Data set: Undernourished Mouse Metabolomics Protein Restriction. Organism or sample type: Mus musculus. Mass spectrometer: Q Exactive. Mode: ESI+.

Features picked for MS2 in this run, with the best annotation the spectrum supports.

{"spectrum": 1, "rt_s": 531, "charge_state": "1+", "precursor": 110.0717, "peak_mz": [54.034, 56.050, 68.050, 69.045, 70.065, 77.999, 81.045, 82.065, 83.061, 87.004, 93.045, 95.061, 96.009, 96.113, 101.862, 110.072], "I": [2, 2, 7, 18, 1, 3, 2, 1, 5, 15, 4, 1, 1, 1, 1, 100], "ann": ["C3H4N+ (loss of C2H4N2)", "C3H6N+ (loss of C2H2N2)", "C4H6N+ (loss of CH2N2)", "C3H5N2+ (loss of C2H3N)", "C4H8N+ (loss of CN2)", "", "C4H5N2+ (loss of CH3N)", "", "C4H7N2+ (loss of HCN)", "", "C5H5N2+ (loss of NH3)", "", "", "", "", "C5H8N3+ precursor"]}
Assignment: The ion is C5H8N3+.

{"spectrum": 2, "rt_s": 532, "charge_state": "1+", "precursor": 136.0874, "peak_mz": [54.034, 68.050, 69.044, 82.065, 83.061, 91.054, 93.045, 94.065, 95.061, 95.073, 96.056, 96.068, 107.060, 109.076, 118.066, 119.036, 119.050, 119.061, 136.087], "I": [11, 28, 3, 3, 6, 23, 4, 8, 70, 17, 7, 19, 3, 50, 12, 6, 4, 8, 100], "ann": ["C3H4N+ (loss of C4H6N2)", "C4H6N+ (loss of C3H4N2)", "", "C5H8N+ (loss of C2H2N2)", "C4H7N2+ (loss of C3H3N)", "", "C5H5N2+ (loss of C2H5N)", "C6H8N+ (loss of CH2N2)", "C5H7N2+ (loss of C2H3N)", "", "C4H6N3+ (loss of C3H4)", "", "C6H7N2+ (loss of CH3N)", "C6H9N2+ (loss of HCN)", "", "", "", "C7H7N2+ (loss of NH3)", "C7H10N3+ precursor"]}
Assignment: The ion is C7H10N3+.

{"spectrum": 3, "rt_s": 533, "charge_state": "1+", "precursor": 140.0823, "peak_mz": [55.029, 56.050, 57.045, 58.029, 58.065, 59.061, 69.070, 70.065, 71.061, 72.044, 72.081, 81.045, 82.065, 83.061, 95.061, 97.076, 98.071, 99.055, 99.075, 99.092, 108.068, 112.087, 116.972, 122.072, 123.092, 140.082], "I": [2, 5, 5, 22, 25, 3, 4, 8, 6, 3, 4, 5, 4, 8, 4, 4, 100, 20, 3, 4, 2, 3, 6, 41, 5, 35], "ann": ["", "C3H6N+ (loss of C3H4N2O)", "C2H5N2+ (loss of C4H5NO)", "C2H4NO+ (loss of C4H6N2)", "C3H8N+ (loss of C3H2N2O)", "", "", "C4H8N+ (loss of C2H2N2O)", "C3H7N2+ (loss of C3H3NO)", "", "", "C4H5N2+ (loss of C2H5NO)", "C5H8N+ (loss of CH2N2O)", "C4H7N2+ (loss of C2H3NO)", "C5H7N2+ (loss of CH3NO)", "C5H9N2+ (loss of HNCO)", "C4H8N3+ (loss of C2H2O)", "C4H7N2O+ (loss of C2H3N)", "", "", "", "", "", "C6H8N3+ (loss of H2O)", "", "C6H10N3O+ precursor"]}
Assignment: Ion C6H10N3O+, likely [M+H]+ of C6H9N3O; structure open. Likely class: Organonitrogen compounds.

{"spectrum": 4, "rt_s": 534, "charge_state": "1+", "precursor": 128.1187, "peak_mz": [59.061, 70.065, 85.076, 111.092, 128.118], "I": [8, 67, 30, 100, 13], "ann": ["C2H7N2+ (loss of C4H7N)", "C4H8N+ (loss of C2H6N2)", "C4H9N2+ (loss of C2H5N)", "C6H11N2+ (loss of NH3)", "C6H14N3+ precursor"]}
Assignment: The ion is C6H14N3+.
Chance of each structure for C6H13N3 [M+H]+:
- 2-(2-methyl-4,5-dihydroimidazol-1-yl)ethanamine, CC1=NCCN1CCN, p=0.10
- none of these, p=0.90

{"spectrum": 5, "rt_s": 534, "charge_state": "1+", "precursor": 163.0983, "peak_mz": [54.034, 81.045, 82.053, 95.061, 97.077, 122.072, 123.079, 136.087, 140.082, 163.098], "I": [100, 62, 64, 12, 3, 55, 14, 6, 3, 16], "ann": ["C3H4N+ (loss of C5H7N3)", "C4H5N2+ (loss of C4H6N2)", "", "C5H7N2+ (loss of C3H4N2)", "", "C6H8N3+ (loss of C2H3N)", "C6H9N3+•", "C7H10N3+ (loss of HCN)", "", "C8H11N4+ precursor"]}
Assignment: The ion is C8H11N4+.

{"spectrum": 6, "rt_s": 534, "charge_state": "1+", "precursor": 153.1140, "peak_mz": [59.061, 68.050, 69.045, 70.065, 71.060, 72.081, 83.060, 85.076, 95.061, 109.076, 110.072, 111.080, 111.092, 112.087, 126.103, 136.087, 153.114], "I": [3, 6, 5, 21, 8, 4, 2, 13, 18, 4, 27, 16, 30, 100, 5, 23, 85], "ann": ["", "C4H6N+ (loss of C3H7N3)", "C3H5N2+ (loss of C4H8N2)", "C4H8N+ (loss of C3H5N3)", "C3H7N2+ (loss of C4H6N2)", "", "", "C4H9N2+ (loss of C3H4N2)", "C5H7N2+ (loss of C2H6N2)", "C6H9N2+ (loss of CH4N2)", "C5H8N3+ (loss of C2H5N)", "", "C6H11N2+ (loss of CH2N2)", "C5H10N3+ (loss of C2H3N)", "C6H12N3+ (loss of HCN)", "C7H10N3+ (loss of NH3)", "C7H13N4+ precursor"]}
Assignment: The ion is C7H13N4+.

{"spectrum": 7, "rt_s": 534, "charge_state": "1+", "precursor": 122.0717, "peak_mz": [54.034, 56.050, 64.019, 68.050, 80.050, 81.045, 82.048, 82.053, 95.060, 104.071, 105.045, 105.070, 122.071], "I": [14, 1, 1, 2, 1, 35, 1, 8, 9, 2, 3, 17, 100], "ann": ["C3H4N+ (loss of C3H4N2)", "", "", "C4H6N+ (loss of C2H2N2)", "", "C4H5N2+ (loss of C2H3N)", "", "", "C5H7N2+ (loss of HCN)", "", "C6H5N2+ (loss of NH3)", "", "C6H8N3+ precursor"]}
Assignment: The ion is C6H8N3+.

{"spectrum": 8, "rt_s": 534, "charge_state": "1+", "precursor": 151.0983, "peak_mz": [56.050, 67.029, 68.050, 69.045, 70.065, 81.045, 82.065, 83.060, 87.004, 89.060, 93.045, 96.056, 98.072, 108.056, 109.077, 110.071, 111.079, 122.071, 124.087, 134.071, 151.098], "I": [3, 2, 9, 13, 2, 5, 6, 12, 5, 3, 7, 4, 2, 4, 9, 45, 100, 6, 12, 11, 56], "ann": ["", "", "C4H6N+ (loss of C3H5N3)", "C3H5N2+ (loss of C4H6N2)", "", "C4H5N2+ (loss of C3H6N2)", "C5H8N+ (loss of C2H3N3)", "C4H7N2+ (loss of C3H4N2)", "", "", "C5H5N2+ (loss of C2H6N2)", "C4H6N3+ (loss of C3H5N)", "", "", "C6H9N2+ (loss of CH2N2)", "C5H8N3+ (loss of C2H3N)", "", "C6H8N3+ (loss of CH3N)", "C6H10N3+ (loss of HCN)", "C7H8N3+ (loss of NH3)", "C7H11N4+ precursor"]}
Assignment: The ion is C7H11N4+.

{"spectrum": 9, "rt_s": 534, "charge_state": "1+", "precursor": 179.0932, "peak_mz": [56.013, 68.050, 69.045, 70.065, 81.045, 83.060, 93.045, 95.060, 96.045, 96.056, 97.040, 97.076, 110.072, 111.092, 120.056, 121.076, 122.071, 124.087, 133.084, 136.087, 137.082, 138.066, 138.103, 161.082, 162.103, 179.093], "I": [7, 24, 9, 3, 3, 3, 2, 56, 3, 6, 6, 3, 11, 2, 10, 3, 2, 4, 3, 5, 100, 2, 6, 4, 3, 9], "ann": ["C2H2NO+ (loss of C6H9N3)", "C4H6N+ (loss of C4H5N3O)", "C3H5N2+ (loss of C5H6N2O)", "", "", "", "", "C5H7N2+ (loss of C3H4N2O)", "", "C4H6N3+ (loss of C4H5NO)", "C4H5N2O+ (loss of C4H6N2)", "", "C5H8N3+ (loss of C3H3NO)", "", "C6H6N3+ (loss of C2H5NO)", "", "", "C6H10N3+ (loss of C2HNO)", "", "C7H10N3+ (loss of HNCO)", "C6H9N4+ (loss of C2H2O)", "", "", "C8H9N4+ (loss of H2O)", "", "C8H11N4O+ precursor"]}
Assignment: The ion is C8H11N4O+.

{"spectrum": 10, "rt_s": 535, "charge_state": "1+", "precursor": 130.1594, "peak_mz": [55.055, 57.070, 59.061, 70.065, 72.044, 72.081, 74.024, 74.096, 77.999, 84.081, 85.065, 85.076, 86.097, 87.004, 87.092, 88.112, 96.009, 112.050, 113.071, 113.107, 113.964, 130.159], "I": [3, 8, 5, 4, 2, 22, 7, 10, 2, 4, 1, 8, 3, 9, 4, 47, 1, 1, 4, 2, 2, 100], "ann": ["C4H7+ (loss of C4H13N)", "C4H9+ (loss of C4H11N)", "", "", "", "C4H10N+ (loss of C4H10)", "", "C4H12N+ (loss of C4H8)", "", "", "", "", "C5H12N+ (loss of C3H8)", "", "", "C5H14N+ (loss of C3H6)", "", "", "", "", "", "C8H20N+ precursor"]}
Assignment: The ion is C8H20N+. Likely class: Organonitrogen compounds.

{"spectrum": 11, "rt_s": 535, "charge_state": "1+", "precursor": 137.0825, "peak_mz": [54.034, 55.029, 56.037, 59.061, 67.029, 68.050, 69.045, 79.029, 81.044, 83.060, 95.061, 96.056, 97.064, 108.056, 109.077, 110.072, 110.079, 114.066, 120.056, 120.081, 137.082], "I": [3, 31, 4, 10, 5, 5, 24, 18, 4, 15, 15, 100, 18, 6, 4, 25, 6, 5, 7, 3, 79], "ann": ["", "C2H3N2+ (loss of C4H6N2)", "", "C2H7N2+ (loss of C4H2N2)", "C3H3N2+ (loss of C3H6N2)", "C4H6N+ (loss of C2H3N3)", "C3H5N2+ (loss of C3H4N2)", "C4H3N2+ (loss of C2H6N2)", "", "C4H7N2+ (loss of C2H2N2)", "C5H7N2+ (loss of CH2N2)", "C4H6N3+ (loss of C2H3N)", "", "C5H6N3+ (loss of CH3N)", "", "C5H8N3+ (loss of HCN)", "", "", "C6H6N3+ (loss of NH3)", "", "C6H9N4+ precursor"]}
Assignment: The ion is C6H9N4+.

{"spectrum": 12, "rt_s": 535, "charge_state": "1+", "precursor": 138.1029, "peak_mz": [54.034, 55.029, 56.050, 56.943, 58.066, 68.050, 69.045, 70.029, 70.065, 72.937, 80.037, 80.049, 81.045, 81.057, 82.065, 83.060, 85.076, 93.045, 94.065, 95.061, 96.056, 96.068, 96.081, 97.040, 97.076, 98.071, 98.084, 108.056, 109.076, 111.055, 111.092, 113.963, 120.056, 121.065, 121.076, 138.103], "I": [6, 3, 85, 3, 4, 6, 8, 3, 9, 3, 4, 12, 6, 3, 8, 13, 2, 2, 6, 21, 19, 4, 4, 11, 31, 2, 4, 3, 3, 8, 5, 3, 3, 4, 20, 100], "ann": ["C3H4N+ (loss of C4H8N2)", "", "C3H6N+ (loss of C4H6N2)", "", "C3H8N+ (loss of C4H4N2)", "C4H6N+ (loss of C3H6N2)", "C3H5N2+ (loss of C4H7N)", "", "C4H8N+ (loss of C3H4N2)", "", "", "C5H6N+ (loss of C2H6N2)", "C4H5N2+ (loss of C3H7N)", "", "C5H8N+ (loss of C2H4N2)", "C4H7N2+ (loss of C3H5N)", "", "", "C6H8N+ (loss of CH4N2)", "C5H7N2+ (loss of C2H5N)", "C4H6N3+ (loss of C3H6)", "", "C6H10N+ (loss of CH2N2)", "", "C5H9N2+ (loss of C2H3N)", "", "", "", "", "", "C6H11N2+ (loss of HCN)", "", "", "", "C7H9N2+ (loss of NH3)", "C7H12N3+ precursor"]}
Assignment: The ion is C7H12N3+.

{"spectrum": 13, "rt_s": 536, "charge_state": "1+", "precursor": 148.0870, "peak_mz": [64.927, 66.034, 67.029, 80.049, 91.054, 105.070, 107.060, 108.068, 121.076, 122.071, 123.965, 125.071, 148.087], "I": [2, 26, 13, 4, 2, 23, 70, 5, 2, 1, 2, 5, 100], "ann": ["", "C4H4N+ (loss of C4H6N2)", "C3H3N2+ (loss of C5H7N)", "C5H6N+ (loss of C3H4N2)", "", "", "C6H7N2+ (loss of C2H3N)", "", "", "", "", "", "C8H10N3+ precursor"]}
Assignment: The ion is C8H10N3+.

{"spectrum": 14, "rt_s": 536, "charge_state": "1+", "precursor": 136.0870, "peak_mz": [54.034, 55.029, 56.050, 59.061, 66.034, 68.050, 69.045, 78.034, 81.044, 82.065, 83.060, 91.054, 92.050, 93.045, 94.065, 95.060, 95.073, 96.056, 96.068, 107.060, 108.056, 108.080, 109.076, 110.071, 110.079, 114.066, 118.065, 119.035, 119.060, 121.051, 121.063, 136.087], "I": [8, 2, 2, 1, 1, 21, 4, 1, 3, 3, 4, 15, 2, 3, 3, 55, 9, 9, 20, 3, 2, 2, 38, 2, 2, 2, 9, 4, 3, 1, 2, 100], "ann": ["C3H4N+ (loss of C4H6N2)", "C2H3N2+ (loss of C5H7N)", "", "", "", "C4H6N+ (loss of C3H4N2)", "C3H5N2+ (loss of C4H5N)", "", "C4H5N2+ (loss of C3H5N)", "C5H8N+ (loss of C2H2N2)", "C4H7N2+ (loss of C3H3N)", "", "", "C5H5N2+ (loss of C2H5N)", "C6H8N+ (loss of CH2N2)", "C5H7N2+ (loss of C2H3N)", "", "C4H6N3+ (loss of C3H4)", "", "C6H7N2+ (loss of CH3N)", "C5H6N3+ (loss of C2H4)", "", "C6H9N2+ (loss of HCN)", "", "", "", "", "", "C7H7N2+ (loss of NH3)", "", "", "C7H10N3+ precursor"]}
Assignment: The ion is C7H10N3+.

{"spectrum": 15, "rt_s": 536, "charge_state": "1+", "precursor": 120.0809, "peak_mz": [52.018, 54.034, 79.029, 79.071, 80.037, 81.045, 91.054, 93.045, 93.070, 95.049, 103.054, 107.851, 120.081], "I": [15, 2, 20, 1, 21, 3, 4, 8, 9, 2, 38, 1, 100], "ann": ["C3H2N+ (loss of C5H8)", "C3H4N+ (loss of C5H6)", "", "", "", "", "C7H7+ (loss of CH3N)", "", "C7H9+ (loss of HCN)", "", "C8H7+ (loss of NH3)", "", "C8H10N+ precursor"]}
Assignment: The ion is C8H10N+.

{"spectrum": 16, "rt_s": 536, "charge_state": "1+", "precursor": 158.1176, "peak_mz": [56.050, 69.070, 70.065, 83.086, 86.096, 87.055, 100.076, 102.055, 112.112, 130.123, 158.117], "I": [44, 18, 9, 2, 40, 6, 2, 23, 100, 6, 16], "ann": ["C3H6N+ (loss of C5H10O2)", "C5H9+ (loss of C3H7NO2)", "C4H8N+ (loss of C4H8O2)", "", "C5H12N+ (loss of C3H4O2)", "", "", "C4H8NO2+ (loss of C4H8)", "C7H14N+ (loss of CH2O2)", "C7H16NO+ (loss of CO)", "C8H16NO2+ precursor"]}
Assignment: Ion C8H16NO2+, likely [M+H]+ of C8H15NO2; structure open. Likely class: Carboxylic acids and derivatives.
Chance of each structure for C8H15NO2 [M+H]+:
- 2-(ethenylamino)-4-methylpentanoic acid, C=CNC(CC(C)C)C(=O)O, p=0.13
- 2-methyl-4-(2-methylpropyl)-1,3-oxazolidin-5-one, CC(C)CC1NC(C)OC1=O, p=0.04
- none of these, p=0.83

{"spectrum": 17, "rt_s": 537, "charge_state": "1+", "precursor": 167.1291, "peak_mz": [56.050, 59.061, 68.050, 70.065, 81.045, 82.065, 83.060, 84.056, 84.081, 85.076, 97.076, 98.071, 104.058, 109.076, 110.071, 110.084, 111.079, 111.092, 112.087, 120.081, 121.084, 122.071, 123.092, 124.087, 125.082, 125.107, 126.103, 132.052, 150.102, 167.129], "I": [8, 11, 6, 6, 2, 7, 8, 3, 4, 6, 4, 3, 5, 27, 2, 6, 2, 7, 5, 9, 77, 2, 3, 10, 100, 2, 9, 3, 20, 29], "ann": ["C3H6N+ (loss of C5H9N3)", "C2H7N2+ (loss of C6H8N2)", "C4H6N+ (loss of C4H9N3)", "C4H8N+ (loss of C4H7N3)", "", "C5H8N+ (loss of C3H7N3)", "C4H7N2+ (loss of C4H8N2)", "", "", "C4H9N2+ (loss of C4H6N2)", "", "", "", "C6H9N2+ (loss of C2H6N2)", "", "", "", "C6H11N2+ (loss of C2H4N2)", "C5H10N3+ (loss of C3H5N)", "", "", "", "", "C6H10N3+ (loss of C2H5N)", "C5H9N4+ (loss of C3H6)", "", "C6H12N3+ (loss of C2H3N)", "", "C8H12N3+ (loss of NH3)", "C8H15N4+ precursor"]}
Assignment: The ion is C8H15N4+.

{"spectrum": 18, "rt_s": 537, "charge_state": "1+", "precursor": 128.1183, "peak_mz": [59.061, 70.065, 82.065, 85.076, 111.092, 128.118], "I": [8, 70, 3, 30, 100, 12], "ann": ["C2H7N2+ (loss of C4H7N)", "C4H8N+ (loss of C2H6N2)", "", "C4H9N2+ (loss of C2H5N)", "C6H11N2+ (loss of NH3)", "C6H14N3+ precursor"]}
Assignment: Ion C6H14N3+, likely [M+H]+ of C6H13N3; structure open.
Chance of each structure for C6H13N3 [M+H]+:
- 2-(2-methyl-4,5-dihydroimidazol-1-yl)ethanamine, CC1=NCCN1CCN, p=0.23
- (2-methyl-1,4,5,6-tetrahydropyrimidin-6-yl)methanamine, CC1=NCCC(CN)N1, p=0.06
- 2,6-dimethyl-1,4,5,6-tetrahydropyrimidin-4-amine, CC1=NC(N)CC(C)N1, p=0.04
- none of these, p=0.67
